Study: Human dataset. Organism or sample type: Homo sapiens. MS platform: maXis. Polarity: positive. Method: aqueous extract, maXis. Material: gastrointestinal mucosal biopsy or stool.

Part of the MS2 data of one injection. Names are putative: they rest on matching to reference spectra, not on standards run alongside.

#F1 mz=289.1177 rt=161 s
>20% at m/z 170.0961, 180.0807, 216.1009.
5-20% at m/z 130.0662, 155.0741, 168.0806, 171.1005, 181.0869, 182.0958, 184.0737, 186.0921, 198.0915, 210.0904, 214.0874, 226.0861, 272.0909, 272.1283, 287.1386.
Likely formula C15H16N2O4 ([M+H]+, ion C15H17N2O4+). Estimated probability 0.95.
Assigned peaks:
272.0909 C15H14NO4+ (NH3 lost)
226.0861 C14H12NO2+ (CH5NO2 lost)
216.1009 C13H14NO2+ (C2H3NO2 lost)
210.0904 C14H12NO+ (CH5NO3 lost)
198.0915 C13H12NO+ (C2H5NO3 lost)
186.0921 C12H12NO+ (C3H5NO3 lost)
182.0958 C13H12N+ (C2H5NO4 lost)
180.0807 C13H10N+ (C2H7NO4 lost)
170.0961 C12H12N+ (C3H5NO4 lost)
168.0806 C12H10N+ (C3H7NO4 lost)
Candidates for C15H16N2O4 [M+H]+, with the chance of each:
O=C(O)CCC1NC(C(=O)O)Cc2c1[nH]c1ccccc21: 0.49
O=C(O)CCC1(C(=O)O)NCCc2c1[nH]c1ccccc21: 0.09
none of these: 0.42

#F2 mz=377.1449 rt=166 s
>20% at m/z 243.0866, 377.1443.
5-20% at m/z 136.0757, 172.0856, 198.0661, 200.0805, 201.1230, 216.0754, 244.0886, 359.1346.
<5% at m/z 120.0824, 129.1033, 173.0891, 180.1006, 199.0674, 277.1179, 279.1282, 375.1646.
[M+H]+ of C17H20N4O6. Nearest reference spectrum Riboflavin, Cc1cc2nc3c(=O)[nH]c(=O)nc-3n(CC(O)C(O)C(O)CO)c2cc1C; the fit is partial, so an isomer is as likely. (Organoheterocyclic compounds / Pteridines and derivatives).
Assigned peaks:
377.1443 C17H21N4O6+ (precursor)
359.1346 C17H19N4O5+ (H2O lost)
198.0661 C11H8N3O+ (C6H13NO5 lost)

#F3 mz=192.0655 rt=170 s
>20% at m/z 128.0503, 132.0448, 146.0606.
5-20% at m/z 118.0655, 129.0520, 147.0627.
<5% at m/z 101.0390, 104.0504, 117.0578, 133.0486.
[M+H]+ of (2-oxo-2,3-dihydro-1H-indol-3-yl)acetic acid (C10H9NO3); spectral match. O=C(O)CC1C(O)=Nc2ccccc21. Belongs to Organoheterocyclic compounds > Indoles and derivatives.
Assigned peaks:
146.0606 C9H8NO+ (CH2O2 lost)
132.0448 C8H6NO+ (C2H4O2 lost)
128.0503 C9H6N+ (CH2O2 + H2O lost)
118.0655 C8H8N+ (C2H2O3 lost)
104.0504 C7H6N+ (C3H4O3 lost)
101.0390 C8H5+ (C2H5NO3 lost)

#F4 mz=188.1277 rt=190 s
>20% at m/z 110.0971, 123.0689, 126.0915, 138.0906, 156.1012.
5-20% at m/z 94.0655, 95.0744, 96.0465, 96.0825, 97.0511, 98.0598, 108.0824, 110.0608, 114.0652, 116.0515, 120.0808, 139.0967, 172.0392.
Likely formula C9H17NO3 ([M+H]+, ion C9H18NO3+). Estimated probability 0.92.
Assigned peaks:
156.1012 C8H14NO2+ (CH4O lost)
138.0906 C8H12NO+ (CH6O2 lost)
126.0915 C7H12NO+ (C2H6O2 lost)
120.0808 C8H10N+ (CH8O3 lost)
110.0971 C7H12N+ (C2H6O3 lost)
110.0608 C6H8NO+ (C3H10O2 lost)
98.0598 C5H8NO+ (C4H10O2 lost)
94.0655 C6H8N+ (C3H10O3 lost)

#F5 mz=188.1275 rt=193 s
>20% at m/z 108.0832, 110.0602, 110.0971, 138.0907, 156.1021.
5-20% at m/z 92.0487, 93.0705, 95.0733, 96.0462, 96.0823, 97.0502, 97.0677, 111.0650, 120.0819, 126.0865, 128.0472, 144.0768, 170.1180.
Likely formula C9H17NO3 ([M+H]+, ion C9H18NO3+). Estimated probability 0.91.
Assigned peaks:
170.1180 C9H16NO2+ (H2O lost)
156.1021 C8H14NO2+ (CH4O lost)
138.0907 C8H12NO+ (CH6O2 lost)
110.0971 C7H12N+ (C2H6O3 lost)
110.0602 C6H8NO+ (C3H10O2 lost)
93.0705 C7H9+ (C2H9NO3 lost)
92.0487 C6H6N+ (C3H12O3 lost)

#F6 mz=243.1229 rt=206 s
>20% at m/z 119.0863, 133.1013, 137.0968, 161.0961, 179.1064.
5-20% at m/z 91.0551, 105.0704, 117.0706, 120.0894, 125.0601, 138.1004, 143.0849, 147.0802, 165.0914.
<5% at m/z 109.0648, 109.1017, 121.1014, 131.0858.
Likely formula C12H18O5 ([M+H]+, ion C12H19O5+). Estimated probability 0.97.
Assigned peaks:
179.1064 C11H15O2+ (CH2O2 + H2O lost)
165.0914 C10H13O2+ (C2H6O3 lost)
161.0961 C11H13O+ (CH6O4 lost)
147.0802 C10H11O+ (C2H8O4 lost)
143.0849 C11H11+ (CH8O5 lost)
137.0968 C9H13O+ (C3H6O4 lost)
133.1013 C10H13+ (C2H6O5 lost)
131.0858 C10H11+ (C2H8O5 lost)
125.0601 C7H9O2+ (C5H10O3 lost)
119.0863 C9H11+ (C3H8O5 lost)
117.0706 C9H9+ (C3H10O5 lost)
109.1017 C8H13+ (C4H6O5 lost)
109.0648 C7H9O+ (C5H10O4 lost)
105.0704 C8H9+ (C4H10O5 lost)
91.0551 C7H7+ (C5H12O5 lost)

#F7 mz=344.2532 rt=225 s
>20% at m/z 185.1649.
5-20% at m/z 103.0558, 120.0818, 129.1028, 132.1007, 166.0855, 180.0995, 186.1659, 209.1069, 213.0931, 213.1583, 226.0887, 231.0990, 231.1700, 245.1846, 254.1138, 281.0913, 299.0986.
The ion is C17H34N3O4+. Estimated probability 0.95.
Assigned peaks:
231.1700 C11H23N2O3+ (C6H11NO lost)
185.1649 C10H21N2O+ (C7H13NO3 lost)
166.0855 C9H12NO2+ (C8H22N2O2 lost)
129.1028 C6H13N2O+
Candidates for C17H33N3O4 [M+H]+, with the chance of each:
Val-Ile-Ile, CCC(C)C(NC(=O)C(NC(=O)C(N)C(C)C)C(C)CC)C(=O)O: 0.14
Val-Ile-Leu, CCC(C)C(NC(=O)C(N)C(C)C)C(=O)NC(CC(C)C)C(=O)O: 0.11
Val-Leu-Ile, CCC(C)C(NC(=O)C(CC(C)C)NC(=O)C(N)C(C)C)C(=O)O: 0.09
Leu-Val-Leu, CC(C)CC(N)C(=O)NC(C(=O)NC(CC(C)C)C(=O)O)C(C)C: 0.08
Ile-Val-Leu, CCC(C)C(N)C(=O)NC(C(=O)NC(CC(C)C)C(=O)O)C(C)C: 0.05
none of these: 0.53

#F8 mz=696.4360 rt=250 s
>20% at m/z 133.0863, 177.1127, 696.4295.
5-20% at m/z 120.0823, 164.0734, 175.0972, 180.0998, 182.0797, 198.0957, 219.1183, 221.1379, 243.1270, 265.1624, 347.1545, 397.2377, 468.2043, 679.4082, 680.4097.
[M+NH4]+ of C30H62O16: HO-PEG15-OH, OCCOCCOCCOCCOCCOCCOCCOCCOCCOCCOCCOCCOCCOCCOCCO. Class: Organooxygen compounds. Estimated probability 1.00.
Assigned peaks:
696.4295 C30H66NO16+ (precursor)
680.4097 C29H62NO16+ (CH4 lost)
679.4082 C30H63O16+ (NH3 lost)
347.1545 C12H27O11+
221.1379 C10H21O5+
177.1127 C8H17O4+
175.0972 C8H15O4+
133.0863 C6H13O3+
Candidates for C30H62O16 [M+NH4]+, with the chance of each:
HO-PEG15-OH, OCCOCCOCCOCCOCCOCCOCCOCCOCCOCCOCCOCCOCCOCCOCCO: 1.00
none of these: 0.00
